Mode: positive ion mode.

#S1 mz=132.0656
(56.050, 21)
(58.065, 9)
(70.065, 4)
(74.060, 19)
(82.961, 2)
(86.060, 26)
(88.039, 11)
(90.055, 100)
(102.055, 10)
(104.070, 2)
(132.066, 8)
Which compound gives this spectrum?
Ion formula C5H10NO3+; adduct and structure open. Likely class: Carboxylic acids and derivatives. May be an in-source fragment. tR 1.3 min.
Assigned peaks: 56.050 = C3H6N+ (loss of C2H4O3); 58.065 = C3H8N+ (loss of C2H2O3); 74.060 = C3H8NO+ (loss of C2H2O2); 86.060 = C4H8NO+ (loss of CH2O2); 88.039 = C3H6NO2+ (loss of C2H4O); 90.055 = C3H8NO2+ (loss of C2H2O); 102.055 = C4H8NO2+ (loss of CH2O); 132.066 = precursor

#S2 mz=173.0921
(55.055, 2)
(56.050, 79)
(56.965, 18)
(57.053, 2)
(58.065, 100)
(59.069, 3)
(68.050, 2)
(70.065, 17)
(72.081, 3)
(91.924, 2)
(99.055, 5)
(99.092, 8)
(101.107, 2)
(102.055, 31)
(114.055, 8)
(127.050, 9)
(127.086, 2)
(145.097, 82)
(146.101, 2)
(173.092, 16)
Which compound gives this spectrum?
Ion formula C7H13N2O3+; adduct and structure open. Likely class: Carboxylic acids and derivatives. tR 1.3 min.
Assigned peaks: 56.050 = C3H6N+; 58.065 = C3H8N+; 70.065 = C4H8N+; 99.055 = C4H7N2O+ (loss of C3H6O2); 99.092 = C5H11N2+ (loss of C2H2O3); 102.055 = C4H8NO2+ (loss of C3H5NO); 114.055 = C5H8NO2+ (loss of C2H5NO); 127.050 = C5H7N2O2+ (loss of C2H6O); 145.097 = C6H13N2O2+ (loss of CO); 173.092 = precursor

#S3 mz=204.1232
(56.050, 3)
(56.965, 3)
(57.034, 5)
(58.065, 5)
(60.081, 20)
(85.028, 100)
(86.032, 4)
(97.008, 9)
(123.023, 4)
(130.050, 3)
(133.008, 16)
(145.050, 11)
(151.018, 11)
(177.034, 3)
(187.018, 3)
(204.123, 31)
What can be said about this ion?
Ion formula C9H18NO4+; adduct and structure open. tR 1.4 min.
Candidates for C9H18NO4 [M+H]+, with the chance of each: Acetylcarnitine, CC(=O)OC(CC(=O)O)C[N+](C)(C)C 30%; none of these 70%
Assigned peaks: 57.034 = C3H5O+; 58.065 = C3H8N+; 60.081 = C3H10N+; 85.028 = C4H5O2+; 145.050 = C6H9O4+ (loss of C3H9N); 204.123 = precursor

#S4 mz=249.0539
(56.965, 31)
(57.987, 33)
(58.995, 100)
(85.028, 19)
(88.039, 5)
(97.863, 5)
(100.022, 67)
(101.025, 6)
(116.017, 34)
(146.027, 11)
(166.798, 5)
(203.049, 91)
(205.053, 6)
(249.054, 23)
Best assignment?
Likely formula C8H12N2O5S ([M+H]+, ion C8H13N2O5S+). Likely class: Carboxylic acids and derivatives. tR 1.7 min.
Candidates for C8H12N2O5S [M+H]+, with the chance of each: O=C(O)CNC(=O)C1CSCC(C(=O)O)N1 (in silico) 9%; CC1(C(=O)O)NC(C(=O)NCC(=O)O)CS1 (in silico) 8%; none of these 83%
Assigned peaks: 58.995 = C2H3S+; 85.028 = C4H5O2+; 88.039 = C3H6NO2+; 100.022 = C4H6NS+; 116.017 = C4H6NOS+; 146.027 = C5H8NO2S+; 203.049 = C7H11N2O3S+ (loss of CH2O2); 249.054 = precursor

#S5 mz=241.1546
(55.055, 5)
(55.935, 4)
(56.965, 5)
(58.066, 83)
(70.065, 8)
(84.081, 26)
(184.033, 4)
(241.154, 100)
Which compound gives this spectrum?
Ion formula C12H21N2O3+; adduct and structure open. Likely class: Carboxylic acids and derivatives. tR 1.8 min.
Candidates, with the chance of each: N,N-dimethyl-prolyl-proline, C[N+]1(C)CCCC1C(=O)N1CCCC1C(=O)O as [M]+ 30%; CN(C)CCC=CC(=O)N1CCCC1C(=O)O as [M+H]+ (in silico) 3%; none of these 67%
Assigned peaks: 55.055 = C4H7+; 58.066 = C3H8N+; 70.065 = C4H8N+; 84.081 = C5H10N+; 241.154 = precursor

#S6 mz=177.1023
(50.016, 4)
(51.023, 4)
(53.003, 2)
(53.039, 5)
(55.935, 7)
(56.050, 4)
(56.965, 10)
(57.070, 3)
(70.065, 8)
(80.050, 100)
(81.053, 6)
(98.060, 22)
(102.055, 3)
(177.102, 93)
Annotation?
Formula C10H12N2O, ion [M+H]+. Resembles cotinine (CN1C(=O)CCC1c1cccnc1) but not peak for peak; possibly an isomer. Belongs to Pyridines and derivatives. tR 1.8 min.
Assigned peaks: 53.039 = C4H5+; 70.065 = C4H8N+; 80.050 = C5H6N+ (loss of C5H7NO); 98.060 = C5H8NO+ (loss of C5H5N); 177.102 = precursor

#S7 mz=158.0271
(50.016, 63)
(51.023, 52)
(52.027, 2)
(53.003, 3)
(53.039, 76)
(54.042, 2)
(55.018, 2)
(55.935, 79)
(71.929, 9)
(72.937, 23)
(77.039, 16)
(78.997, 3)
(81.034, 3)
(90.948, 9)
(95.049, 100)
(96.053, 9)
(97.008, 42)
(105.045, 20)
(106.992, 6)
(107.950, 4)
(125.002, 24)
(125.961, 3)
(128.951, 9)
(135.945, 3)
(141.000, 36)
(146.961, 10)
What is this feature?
Ion formula C6H8NO2S+; adduct and structure open. Likely class: Benzene and substituted derivatives. tR 2.2 min.
Assigned peaks: 50.016 = C4H2+•; 51.023 = C4H3+; 53.039 = C4H5+; 77.039 = C6H5+ (loss of H3NO2S); 95.049 = C6H7O+ (loss of HNOS); 141.000 = C6H5O2S+ (loss of NH3)

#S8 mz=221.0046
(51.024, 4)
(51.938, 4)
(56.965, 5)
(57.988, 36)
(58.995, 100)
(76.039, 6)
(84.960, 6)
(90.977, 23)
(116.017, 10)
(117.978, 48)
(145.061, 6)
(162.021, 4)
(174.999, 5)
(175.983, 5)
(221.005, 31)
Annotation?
Likely formula C6H8N2O3S2 ([M+H]+, ion C6H9N2O3S2+). Likely class: Carboxylic acids and derivatives. tR 3.2 min.
Candidates for C6H8N2O3S2 [M+H]+, with the chance of each: O=C(O)CNC(=O)C1CSC(=S)N1 33%; none of these 67%
Assigned peaks: 58.995 = C2H3S+; 76.039 = C2H6NO2+; 116.017 = C4H6NOS+; 117.978 = C3H4NS2+; 145.061 = C5H9N2O3+ (loss of CS2); 162.021 = C5H8NO3S+ (loss of CHNS); 174.999 = C5H7N2OS2+ (loss of CH2O2); 175.983 = C5H6NO2S2+ (loss of CH3NO); 221.005 = precursor

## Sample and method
Species: Homo sapiens
Mass spectrometer: Q Exactive
Clinical group: first episode psychosis
Material: plasma
Project: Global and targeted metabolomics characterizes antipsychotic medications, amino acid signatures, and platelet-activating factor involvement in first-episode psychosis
